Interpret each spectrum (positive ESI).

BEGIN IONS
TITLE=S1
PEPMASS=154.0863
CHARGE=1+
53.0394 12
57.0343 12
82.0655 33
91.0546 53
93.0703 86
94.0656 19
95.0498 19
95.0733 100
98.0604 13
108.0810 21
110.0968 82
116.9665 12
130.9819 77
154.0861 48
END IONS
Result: Ion formula C8H12NO2+; adduct and structure open. Confidence 1.00. tR 7.5 min.
Annotated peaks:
m/z 154.0861 C8H12NO2+ (precursor)
m/z 110.0968 C7H12N+ loss of CO2
m/z 108.0810 C7H10N+ loss of CH2O2
m/z 98.0604 C5H8NO+ loss of C3H4O
m/z 95.0498 C6H7O+ loss of C2H5NO
m/z 94.0656 C6H8N+ loss of C2H4O2
m/z 93.0703 C7H9+ loss of CH3NO2
m/z 91.0546 C7H7+ loss of CH5NO2
m/z 82.0655 C5H8N+ loss of C3H4O2
m/z 57.0343 C3H5O+ loss of C5H7NO
m/z 53.0394 C4H5+

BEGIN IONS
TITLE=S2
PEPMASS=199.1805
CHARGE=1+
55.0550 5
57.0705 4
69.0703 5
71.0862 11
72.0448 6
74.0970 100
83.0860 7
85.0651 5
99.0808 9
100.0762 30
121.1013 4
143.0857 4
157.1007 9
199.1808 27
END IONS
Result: Likely formula C11H22N2O ([M+H]+, ion C11H23N2O+). Confidence 0.91. tR 7.5 min.
Ranked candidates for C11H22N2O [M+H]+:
3-cyclohexyl-1,1-diethylurea, CCN(CC)C(=O)NC1CCCCC1: 20%
something else: 80%
Annotated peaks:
m/z 199.1808 C11H23N2O+ (precursor)
m/z 121.1013 C9H13+ loss of C2H10N2O
m/z 100.0762 C5H10NO+ loss of C6H13N
m/z 99.0808 C6H11O+
m/z 85.0651 C5H9O+
m/z 83.0860 C6H11+
m/z 74.0970 C4H12N+
m/z 72.0448 C3H6NO+
m/z 71.0862 C5H11+
m/z 69.0703 C5H9+
m/z 55.0550 C4H7+

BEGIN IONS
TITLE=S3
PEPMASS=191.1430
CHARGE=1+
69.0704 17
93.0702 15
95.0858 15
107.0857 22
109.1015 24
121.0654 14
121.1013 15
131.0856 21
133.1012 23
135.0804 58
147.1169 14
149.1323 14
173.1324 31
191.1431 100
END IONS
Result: Ion formula C13H19O+; adduct and structure open. Confidence 1.00. tR 7.5 min.
Annotated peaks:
m/z 191.1431 C13H19O+ (precursor)
m/z 173.1324 C13H17+ loss of H2O
m/z 149.1323 C11H17+ loss of C2H2O
m/z 147.1169 C11H15+ loss of C2H4O
m/z 135.0804 C9H11O+ loss of C4H8
m/z 133.1012 C10H13+ loss of C3H6O
m/z 131.0856 C10H11+ loss of C3H8O
m/z 121.1013 C9H13+ loss of C4H6O
m/z 121.0654 C8H9O+ loss of C5H10
m/z 109.1015 C8H13+ loss of C5H6O
m/z 107.0857 C8H11+ loss of C5H8O
m/z 95.0858 C7H11+ loss of C6H8O
m/z 93.0702 C7H9+ loss of C6H10O
m/z 69.0704 C5H9+

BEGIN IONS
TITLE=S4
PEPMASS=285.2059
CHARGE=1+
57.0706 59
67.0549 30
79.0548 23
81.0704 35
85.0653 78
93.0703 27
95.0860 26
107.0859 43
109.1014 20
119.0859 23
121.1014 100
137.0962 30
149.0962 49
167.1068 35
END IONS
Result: Ion formula C16H29O4+; adduct and structure open. Confidence 0.99. tR 7.5 min.
Annotated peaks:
m/z 167.1068 C10H15O2+
m/z 149.0962 C10H13O+
m/z 137.0962 C9H13O+
m/z 121.1014 C9H13+
m/z 119.0859 C9H11+
m/z 109.1014 C8H13+
m/z 107.0859 C8H11+
m/z 95.0860 C7H11+
m/z 93.0703 C7H9+
m/z 85.0653 C5H9O+
m/z 81.0704 C6H9+
m/z 79.0548 C6H7+
m/z 67.0549 C5H7+
m/z 57.0706 C4H9+

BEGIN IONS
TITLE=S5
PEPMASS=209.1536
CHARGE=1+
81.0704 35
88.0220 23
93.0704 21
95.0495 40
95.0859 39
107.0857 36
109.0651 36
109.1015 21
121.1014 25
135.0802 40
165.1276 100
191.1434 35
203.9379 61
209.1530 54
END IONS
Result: Ion formula C13H21O2+; adduct and structure open. Confidence 0.99. tR 7.6 min.
Annotated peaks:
m/z 209.1530 C13H21O2+ (precursor)
m/z 191.1434 C13H19O+ loss of H2O
m/z 165.1276 C11H17O+ loss of C2H4O
m/z 135.0802 C9H11O+ loss of C4H10O
m/z 121.1014 C9H13+ loss of C4H8O2
m/z 109.1015 C8H13+
m/z 109.0651 C7H9O+
m/z 107.0857 C8H11+
m/z 95.0859 C7H11+
m/z 95.0495 C6H7O+
m/z 93.0704 C7H9+
m/z 81.0704 C6H9+

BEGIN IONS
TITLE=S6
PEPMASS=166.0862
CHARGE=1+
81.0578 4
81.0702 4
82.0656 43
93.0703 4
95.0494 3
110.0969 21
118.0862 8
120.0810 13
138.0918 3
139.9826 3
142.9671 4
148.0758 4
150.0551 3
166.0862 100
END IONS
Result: Ion formula C9H12NO2+; adduct and structure open. Confidence 1.00. tR 7.6 min.
Annotated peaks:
m/z 166.0862 C9H12NO2+ (precursor)
m/z 150.0551 C8H8NO2+ loss of CH4
m/z 148.0758 C9H10NO+ loss of H2O
m/z 138.0918 C8H12NO+ loss of CO
m/z 120.0810 C8H10N+ loss of CH2O2
m/z 110.0969 C7H12N+ loss of C2O2
m/z 95.0494 C6H7O+ loss of C3H5NO
m/z 93.0703 C7H9+ loss of C2H3NO2
m/z 82.0656 C5H8N+ loss of C4H4O2
m/z 81.0702 C6H9+ loss of C3H3NO2

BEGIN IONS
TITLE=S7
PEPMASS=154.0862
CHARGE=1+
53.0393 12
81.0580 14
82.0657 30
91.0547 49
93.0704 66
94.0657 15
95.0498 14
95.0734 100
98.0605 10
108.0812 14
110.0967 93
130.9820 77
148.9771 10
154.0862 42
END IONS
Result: Ion formula C8H12NO2+; adduct and structure open. Confidence 1.00. tR 7.6 min.
Annotated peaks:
m/z 154.0862 C8H12NO2+ (precursor)
m/z 110.0967 C7H12N+ loss of CO2
m/z 108.0812 C7H10N+ loss of CH2O2
m/z 98.0605 C5H8NO+ loss of C3H4O
m/z 95.0498 C6H7O+ loss of C2H5NO
m/z 94.0657 C6H8N+ loss of C2H4O2
m/z 93.0704 C7H9+ loss of CH3NO2
m/z 91.0547 C7H7+ loss of CH5NO2
m/z 82.0657 C5H8N+ loss of C3H4O2
m/z 53.0393 C4H5+

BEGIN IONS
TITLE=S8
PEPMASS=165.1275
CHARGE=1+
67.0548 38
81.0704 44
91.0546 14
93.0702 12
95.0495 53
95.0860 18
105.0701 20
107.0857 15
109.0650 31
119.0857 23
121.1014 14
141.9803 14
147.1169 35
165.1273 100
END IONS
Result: Ion formula C11H17O+; adduct and structure open. Confidence 1.00. tR 7.5 min.
Annotated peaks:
m/z 165.1273 C11H17O+ (precursor)
m/z 147.1169 C11H15+ loss of H2O
m/z 121.1014 C9H13+ loss of C2H4O
m/z 119.0857 C9H11+ loss of C2H6O
m/z 109.0650 C7H9O+ loss of C4H8
m/z 107.0857 C8H11+ loss of C3H6O
m/z 105.0701 C8H9+ loss of C3H8O
m/z 95.0860 C7H11+ loss of C4H6O
m/z 95.0495 C6H7O+ loss of C5H10
m/z 93.0702 C7H9+ loss of C4H8O
m/z 91.0546 C7H7+ loss of C4H10O
m/z 81.0704 C6H9+ loss of C5H8O
m/z 67.0548 C5H7+ loss of C6H10O

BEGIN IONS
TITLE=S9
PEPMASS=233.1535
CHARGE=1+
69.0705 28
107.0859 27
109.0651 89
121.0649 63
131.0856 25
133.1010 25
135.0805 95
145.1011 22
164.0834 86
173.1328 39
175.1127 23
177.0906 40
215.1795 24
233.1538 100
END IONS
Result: Ion formula C15H21O2+; adduct and structure open. Confidence 1.00. tR 7.5 min.
Annotated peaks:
m/z 233.1538 C15H21O2+ (precursor)
m/z 177.0906 C11H13O2+ loss of C4H8
m/z 175.1127 C12H15O+ loss of C3H6O
m/z 173.1328 C13H17+ loss of C2H4O2
m/z 164.0834 C10H12O2+•
m/z 145.1011 C11H13+ loss of C4H8O2
m/z 135.0805 C9H11O+ loss of C6H10O
m/z 133.1010 C10H13+
m/z 131.0856 C10H11+
m/z 121.0649 C8H9O+
m/z 109.0651 C7H9O+
m/z 107.0859 C8H11+
m/z 69.0705 C5H9+

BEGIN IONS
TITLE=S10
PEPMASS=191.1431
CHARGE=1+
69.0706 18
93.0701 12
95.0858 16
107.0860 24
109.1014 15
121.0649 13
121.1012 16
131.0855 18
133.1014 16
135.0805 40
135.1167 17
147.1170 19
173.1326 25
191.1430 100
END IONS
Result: Ion formula C13H19O+; adduct and structure open. Confidence 1.00. tR 7.6 min.
Annotated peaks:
m/z 191.1430 C13H19O+ (precursor)
m/z 173.1326 C13H17+ loss of H2O
m/z 147.1170 C11H15+ loss of C2H4O
m/z 135.1167 C10H15+ loss of C3H4O
m/z 135.0805 C9H11O+ loss of C4H8
m/z 133.1014 C10H13+ loss of C3H6O
m/z 131.0855 C10H11+ loss of C3H8O
m/z 121.1012 C9H13+ loss of C4H6O
m/z 121.0649 C8H9O+ loss of C5H10
m/z 109.1014 C8H13+ loss of C5H6O
m/z 107.0860 C8H11+ loss of C5H8O
m/z 95.0858 C7H11+ loss of C6H8O
m/z 93.0701 C7H9+ loss of C6H10O
m/z 69.0706 C5H9+

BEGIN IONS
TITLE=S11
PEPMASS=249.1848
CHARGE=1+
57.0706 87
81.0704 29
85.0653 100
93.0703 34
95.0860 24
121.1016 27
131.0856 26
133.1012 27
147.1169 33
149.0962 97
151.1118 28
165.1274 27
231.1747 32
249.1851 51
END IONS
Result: Ion formula C16H25O2+; adduct and structure open. Confidence 1.00. tR 7.5 min.
Annotated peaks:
m/z 249.1851 C16H25O2+ (precursor)
m/z 231.1747 C16H23O+ loss of H2O
m/z 165.1274 C11H17O+ loss of C5H8O
m/z 151.1118 C10H15O+ loss of C6H10O
m/z 149.0962 C10H13O+
m/z 147.1169 C11H15+
m/z 133.1012 C10H13+
m/z 131.0856 C10H11+
m/z 121.1016 C9H13+
m/z 95.0860 C7H11+
m/z 93.0703 C7H9+
m/z 85.0653 C5H9O+
m/z 81.0704 C6H9+
m/z 57.0706 C4H9+

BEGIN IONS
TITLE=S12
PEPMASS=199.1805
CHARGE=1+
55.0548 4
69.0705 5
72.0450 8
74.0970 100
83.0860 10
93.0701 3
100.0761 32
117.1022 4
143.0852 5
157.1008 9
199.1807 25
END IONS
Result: Likely formula C11H22N2O ([M+H]+, ion C11H23N2O+). Class: Organic carbonic acids and derivatives. Confidence 0.94. tR 7.6 min.
Ranked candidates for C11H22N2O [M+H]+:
3-cyclohexyl-1,1-diethylurea, CCN(CC)C(=O)NC1CCCCC1: 20%
something else: 80%
Annotated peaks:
m/z 199.1807 C11H23N2O+ (precursor)
m/z 100.0761 C5H10NO+ loss of C6H13N
m/z 83.0860 C6H11+
m/z 74.0970 C4H12N+
m/z 72.0450 C3H6NO+
m/z 69.0705 C5H9+
m/z 55.0548 C4H7+

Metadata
Sample origin: Mastigocladus laminosus SAG 4.840
Mass spectrometer: Q Exactive HF
Setting: shaking flask culture
Material: culture supernatant
Extract: solid phase extraction
Title: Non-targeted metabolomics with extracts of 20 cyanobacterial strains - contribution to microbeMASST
